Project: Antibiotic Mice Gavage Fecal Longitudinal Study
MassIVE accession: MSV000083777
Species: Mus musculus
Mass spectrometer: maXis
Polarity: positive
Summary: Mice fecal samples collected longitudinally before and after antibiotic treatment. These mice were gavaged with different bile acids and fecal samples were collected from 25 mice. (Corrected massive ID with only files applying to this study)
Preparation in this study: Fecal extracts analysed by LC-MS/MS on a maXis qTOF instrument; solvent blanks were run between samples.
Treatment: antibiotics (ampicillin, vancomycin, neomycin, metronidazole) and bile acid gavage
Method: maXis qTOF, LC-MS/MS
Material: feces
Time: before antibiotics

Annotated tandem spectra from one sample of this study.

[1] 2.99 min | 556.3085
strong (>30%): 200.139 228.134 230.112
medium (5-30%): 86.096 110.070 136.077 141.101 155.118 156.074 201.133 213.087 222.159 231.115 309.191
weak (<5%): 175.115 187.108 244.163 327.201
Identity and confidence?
C24H42N7O8+; most likely C24H41N7O8 as [M+H]+. No structure assigned. Estimated probability 0.94.
Structure candidates for C24H41N7O8 [M+H]+, most likely first: CCC(C)C(NC(=O)C(N)CC(N)=O)C(=O)NC(C(=O)N1CCCC1C(=O)NC(CC(N)=O)C(=O)O)C(C)C (in silico), p=0.14; CC(C)CC(NC(=O)C(N)CC(N)=O)C(=O)NC(C(=O)N1CCCC1C(=O)NC(CC(N)=O)C(=O)O)C(C)C (in silico), p=0.05; CC(NC(=O)CN)C(=O)NC(C(=O)NC(C(=O)N1CCCC1C(=O)NC(CC(N)=O)C(=O)O)C(C)C)C(C)C, p=0.04; other, p=0.77
Peaks: 86.096 C5H12N+; 155.118 C8H15N2O+; 187.108 C8H15N2O3+; 200.139 C9H18N3O2+; 222.159 C12H20N3O+; 228.134 C10H18N3O3+; 230.112 C7H14N6O3+•

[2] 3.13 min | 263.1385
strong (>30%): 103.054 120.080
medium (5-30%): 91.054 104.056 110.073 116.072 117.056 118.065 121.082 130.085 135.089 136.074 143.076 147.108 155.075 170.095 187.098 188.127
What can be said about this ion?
C14H19N2O3+; most likely C14H18N2O3 as [M+H]+. No structure assigned. Likely class: Carboxylic acids and derivatives. Estimated probability 0.96.
Peaks: 91.054 C7H7+; 103.054 C8H7+; 118.065 C8H8N+; 120.080 C8H10N+

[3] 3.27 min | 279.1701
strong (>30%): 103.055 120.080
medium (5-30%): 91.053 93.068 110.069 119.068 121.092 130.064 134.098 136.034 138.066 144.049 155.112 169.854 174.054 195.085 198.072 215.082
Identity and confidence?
C15H23N2O3+; most likely C15H22N2O3 as [M+H]+. No structure assigned. Likely class: Carboxylic acids and derivatives. Estimated probability 0.92.
Peaks: 120.080 C8H10N+; 130.064 C9H8N+

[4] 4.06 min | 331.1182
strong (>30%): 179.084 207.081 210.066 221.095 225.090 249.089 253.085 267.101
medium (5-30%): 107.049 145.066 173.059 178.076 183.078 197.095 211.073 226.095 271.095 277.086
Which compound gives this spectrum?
C18H19O6+; most likely C18H18O6 as [M+H]+. No structure assigned. Estimated probability 0.97.
Peaks: 107.049 C7H7O+; 145.066 C10H9O+; 173.059 C11H9O2+; 207.081 C15H11O+; 221.095 C16H13O+; 225.090 C15H13O2+; 253.085 C16H13O3+ (C2H6O3 lost); 267.101 C17H15O3+ (CH2O2 + H2O lost); 271.095 C16H15O4+ (C2H4O2 lost); 277.086 C18H13O3+ (3 H2O lost)

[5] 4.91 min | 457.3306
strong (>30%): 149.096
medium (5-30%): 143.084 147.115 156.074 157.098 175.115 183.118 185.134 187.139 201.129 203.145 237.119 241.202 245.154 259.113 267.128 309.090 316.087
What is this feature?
The ion is C29H45O4+. Estimated probability 0.96.
Peaks: 149.096 C10H13O+; 183.118 C14H15+; 245.154 C16H21O2+

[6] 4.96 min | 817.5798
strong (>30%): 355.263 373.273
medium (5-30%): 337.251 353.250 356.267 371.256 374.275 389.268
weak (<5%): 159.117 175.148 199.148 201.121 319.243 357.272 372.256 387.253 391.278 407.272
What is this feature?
The ion is C48H81O10+. Likely class: Steroids and steroid derivatives. Estimated probability 1.00.
Peaks: 159.117 C12H15+; 337.251 C24H33O+; 355.263 C24H35O2+; 373.273 C24H37O3+; 389.268 C24H37O4+

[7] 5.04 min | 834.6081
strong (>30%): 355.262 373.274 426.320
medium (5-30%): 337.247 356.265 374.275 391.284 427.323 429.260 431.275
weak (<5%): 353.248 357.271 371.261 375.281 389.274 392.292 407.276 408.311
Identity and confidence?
The ion is C48H84NO10+. Likely class: Steroids and steroid derivatives. Estimated probability 0.97.
Peaks: 353.248 C24H33O2+; 355.262 C24H35O2+; 373.274 C24H37O3+; 391.284 C24H39O4+; 426.320 C24H44NO5+; 429.260 C33H33+; 431.275 C33H35+

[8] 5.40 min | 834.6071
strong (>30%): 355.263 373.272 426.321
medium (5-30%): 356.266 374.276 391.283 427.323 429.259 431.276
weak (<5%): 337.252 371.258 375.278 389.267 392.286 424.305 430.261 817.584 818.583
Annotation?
The ion is C48H84NO10+. Likely class: Steroids and steroid derivatives. Estimated probability 0.97.
Peaks: 355.263 C24H35O2+; 373.272 C24H37O3+; 391.283 C24H39O4+; 426.321 C24H44NO5+; 429.259 C33H33+

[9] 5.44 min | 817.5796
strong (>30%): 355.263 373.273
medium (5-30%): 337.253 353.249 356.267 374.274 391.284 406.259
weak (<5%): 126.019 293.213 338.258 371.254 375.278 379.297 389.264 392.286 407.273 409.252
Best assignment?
The ion is C48H81O10+. Likely class: Steroids and steroid derivatives. Estimated probability 1.00.
Structure candidates for C24H40O5 [2M+H]+, most likely first: cholic acid, CC(CCC(=O)O)C1CCC2C3C(O)CC4CC(O)CCC4(C)C3CC(O)C12C, p=0.30; other, p=0.70
Peaks: 337.253 C24H33O+; 355.263 C24H35O2+; 373.273 C24H37O3+; 391.284 C24H39O4+; 407.273 C31H35+

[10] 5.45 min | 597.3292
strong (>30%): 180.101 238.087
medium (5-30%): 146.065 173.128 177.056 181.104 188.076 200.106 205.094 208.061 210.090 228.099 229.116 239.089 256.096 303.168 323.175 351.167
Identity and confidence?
Not annotated.

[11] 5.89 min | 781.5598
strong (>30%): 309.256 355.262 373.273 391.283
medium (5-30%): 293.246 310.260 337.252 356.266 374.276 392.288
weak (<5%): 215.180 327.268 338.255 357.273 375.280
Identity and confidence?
The ion is C48H77O8+. Likely class: Steroids and steroid derivatives. Estimated probability 1.00.
Peaks: 309.256 C23H33+; 337.252 C24H33O+; 355.262 C24H35O2+; 373.273 C24H37O3+; 391.283 C24H39O4+

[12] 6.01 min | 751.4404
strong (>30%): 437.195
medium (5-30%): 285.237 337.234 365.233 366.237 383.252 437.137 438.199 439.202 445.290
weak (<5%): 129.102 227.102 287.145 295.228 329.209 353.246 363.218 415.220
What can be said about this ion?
Unassigned.
